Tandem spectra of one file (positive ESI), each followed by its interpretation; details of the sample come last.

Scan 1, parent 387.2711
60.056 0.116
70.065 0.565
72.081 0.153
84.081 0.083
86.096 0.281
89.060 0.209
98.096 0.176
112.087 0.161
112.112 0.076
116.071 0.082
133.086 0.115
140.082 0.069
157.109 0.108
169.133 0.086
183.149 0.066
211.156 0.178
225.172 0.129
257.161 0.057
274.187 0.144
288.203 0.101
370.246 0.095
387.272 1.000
Likely formula C17H34N6O4 ([M+H]+, ion C17H35N6O4+). (p = 0.99). It comes off at 2.9 min.
Annotated peaks: 387.272 precursor | 370.246 C17H32N5O4+ loss of NH3 | 288.203 C12H26N5O3+ loss of C5H9NO | 274.187 C11H24N5O3+ | 257.161 C11H21N4O3+ | 225.172 C11H21N4O+ | 211.156 C10H19N4O+ | 183.149 C10H19N2O+ | 169.133 C9H17N2O+ | 157.109 C6H13N4O+ | 140.082 C6H10N3O+ | 116.071 C5H10NO2+ | 112.112 C7H14N+ | 112.087 C5H10N3+ | 98.096 C6H12N+ | 86.096 C5H12N+ | 84.081 C5H10N+ | 72.081 C4H10N+ | 70.065 C4H8N+

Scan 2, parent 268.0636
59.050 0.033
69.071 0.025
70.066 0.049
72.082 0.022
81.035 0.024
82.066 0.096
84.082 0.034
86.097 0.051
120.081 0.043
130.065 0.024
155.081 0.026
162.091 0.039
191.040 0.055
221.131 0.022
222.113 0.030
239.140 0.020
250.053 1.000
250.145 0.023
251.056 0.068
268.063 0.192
Likely formula C12H13NO4S ([M+H]+, ion C12H14NO4S+). (p = 0.90). It comes off at 2.9 min.
Annotated peaks: 268.063 precursor | 250.053 C12H12NO3S+ loss of H2O | 120.081 C8H10N+

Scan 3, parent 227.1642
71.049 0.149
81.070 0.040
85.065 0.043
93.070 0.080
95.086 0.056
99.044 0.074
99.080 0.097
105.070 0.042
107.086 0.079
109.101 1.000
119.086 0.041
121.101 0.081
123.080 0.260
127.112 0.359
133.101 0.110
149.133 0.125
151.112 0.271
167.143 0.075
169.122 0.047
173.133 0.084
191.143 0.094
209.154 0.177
Likely formula C13H22O3 ([M+H]+, ion C13H23O3+). (p = 0.90). It comes off at 3.0 min.
Structure candidates for C13H22O3 [M+H]+, most likely first: 6,6-dimethyl-2,5,10-undecanetrione, CC(=O)CCCC(C)(C)C(=O)CCC(C)=O (19%) | not listed (81%)
Annotated peaks: 209.154 C13H21O2+ loss of H2O | 191.143 C13H19O+ loss of 2 H2O | 173.133 C13H17+ loss of 3 H2O | 169.122 C10H17O2+ loss of C3H6O | 167.143 C11H19O+ loss of C2H4O2 | 151.112 C10H15O+ loss of C3H8O2 | 149.133 C11H17+ loss of C2H6O3 | 133.101 C10H13+ loss of C3H10O3 | 127.112 C8H15O+ | 123.080 C8H11O+ | 119.086 C9H11+ | 109.101 C8H13+ | 107.086 C8H11+ | 105.070 C8H9+ | 99.080 C6H11O+ | 99.044 C5H7O2+ | 95.086 C7H11+ | 93.070 C7H9+ | 85.065 C5H9O+ | 81.070 C6H9+ | 71.049 C4H7O+

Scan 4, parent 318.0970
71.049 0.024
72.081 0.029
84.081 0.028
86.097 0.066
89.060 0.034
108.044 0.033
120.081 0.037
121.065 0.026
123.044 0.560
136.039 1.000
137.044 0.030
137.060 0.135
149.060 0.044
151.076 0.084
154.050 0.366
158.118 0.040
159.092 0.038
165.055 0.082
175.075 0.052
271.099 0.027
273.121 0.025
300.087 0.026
Likely formula C16H15NO6 ([M+H]+, ion C16H16NO6+). Likely class: Benzene and substituted derivatives. (p = 0.97). It comes off at 3.0 min.
Annotated peaks: 175.075 C11H11O2+ | 165.055 C9H9O3+ | 154.050 C7H8NO3+ | 151.076 C9H11O2+ | 149.060 C9H9O2+ | 137.060 C8H9O2+ | 136.039 C7H6NO2+ | 123.044 C7H7O2+

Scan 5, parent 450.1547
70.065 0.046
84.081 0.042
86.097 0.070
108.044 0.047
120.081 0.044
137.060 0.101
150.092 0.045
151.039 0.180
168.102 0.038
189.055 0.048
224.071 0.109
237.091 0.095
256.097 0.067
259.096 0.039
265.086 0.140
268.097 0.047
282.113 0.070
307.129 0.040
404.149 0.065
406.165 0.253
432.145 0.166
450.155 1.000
Likely formula C25H23NO7 ([M+H]+, ion C25H24NO7+). (p = 0.92). It comes off at 3.1 min.
Annotated peaks: 450.155 precursor | 432.145 C25H22NO6+ loss of H2O | 406.165 C24H24NO5+ loss of CO2 | 404.149 C24H22NO5+ loss of CH2O2 | 282.113 C17H16NO3+ | 268.097 C16H14NO3+ | 265.086 C17H13O3+ | 259.096 C15H15O4+ | 256.097 C15H14NO3+ | 237.091 C16H13O2+ | 224.071 C14H10NO2+ | 189.055 C11H9O3+ | 168.102 C9H14NO2+ | 151.039 C8H7O3+ | 150.092 C9H12NO+ | 137.060 C8H9O2+ | 120.081 C8H10N+ | 108.044 C6H6NO+ | 86.097 C5H12N+ | 84.081 C5H10N+ | 70.065 C4H8N+

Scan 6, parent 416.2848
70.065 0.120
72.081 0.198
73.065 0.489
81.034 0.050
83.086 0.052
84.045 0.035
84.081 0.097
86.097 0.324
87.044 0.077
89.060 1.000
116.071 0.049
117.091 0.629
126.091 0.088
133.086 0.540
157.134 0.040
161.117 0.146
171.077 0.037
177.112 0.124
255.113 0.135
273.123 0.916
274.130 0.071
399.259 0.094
Ion formula C18H42NO9+; adduct and structure open. Likely class: Organooxygen compounds. (p = 0.99). It comes off at 3.1 min.
Annotated peaks: 399.259 C18H39O9+ loss of NH3 | 177.112 C8H17O4+ | 161.117 C8H17O3+ | 133.086 C6H13O3+ | 117.091 C6H13O2+ | 89.060 C4H9O2+ | 87.044 C4H7O2+ | 83.086 C6H11+ | 81.034 C5H5O+ | 73.065 C4H9O+

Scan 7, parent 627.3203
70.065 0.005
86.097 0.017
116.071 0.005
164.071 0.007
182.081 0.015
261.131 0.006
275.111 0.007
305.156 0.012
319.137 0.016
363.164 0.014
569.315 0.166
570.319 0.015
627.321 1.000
Unknown. It comes off at 3.1 min.

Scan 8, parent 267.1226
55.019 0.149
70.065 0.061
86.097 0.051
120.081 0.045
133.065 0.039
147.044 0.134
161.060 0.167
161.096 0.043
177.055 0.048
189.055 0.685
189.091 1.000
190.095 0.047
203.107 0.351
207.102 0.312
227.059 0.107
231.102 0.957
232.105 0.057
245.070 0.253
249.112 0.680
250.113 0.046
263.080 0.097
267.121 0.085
Likely formula C14H18O5 ([M+H]+, ion C14H19O5+). (p = 0.95). It comes off at 3.1 min.
Structure candidates for C14H18O5 [M+H]+, most likely first: CC(C)(O)C1Cc2c(ccc(CCC(=O)O)c2O)O1 (17%) | CC(C)(O)C1Cc2ccc(CCC(=O)O)c(O)c2O1 (6%) | CC(C)(O)C1Cc2cc(CCC(=O)O)c(O)cc2O1 (in silico) (4%) | CC1(C)Oc2cc(O)c(CCC(=O)O)cc2CC1O (4%) | not listed (69%)
Annotated peaks: 267.121 precursor | 249.112 C14H17O4+ loss of H2O | 231.102 C14H15O3+ loss of 2 H2O | 207.102 C12H15O3+ loss of C2H4O2 | 203.107 C13H15O2+ loss of CH2O2 + H2O | 189.091 C12H13O2+ loss of C2H6O3 | 189.055 C11H9O3+ loss of C3H10O2 | 177.055 C10H9O3+ loss of C4H10O2 | 161.096 C11H13O+ | 161.060 C10H9O2+ | 147.044 C9H7O2+

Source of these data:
Species: Homo sapiens
Instrument: Q Exactive
Study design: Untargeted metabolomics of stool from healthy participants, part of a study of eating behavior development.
Sample metadata: clinical group: healthy; material: stool; extract: ethanol-water (9:1); method: C18 RP-UHPLC, Q Exactive, positive mode
Project: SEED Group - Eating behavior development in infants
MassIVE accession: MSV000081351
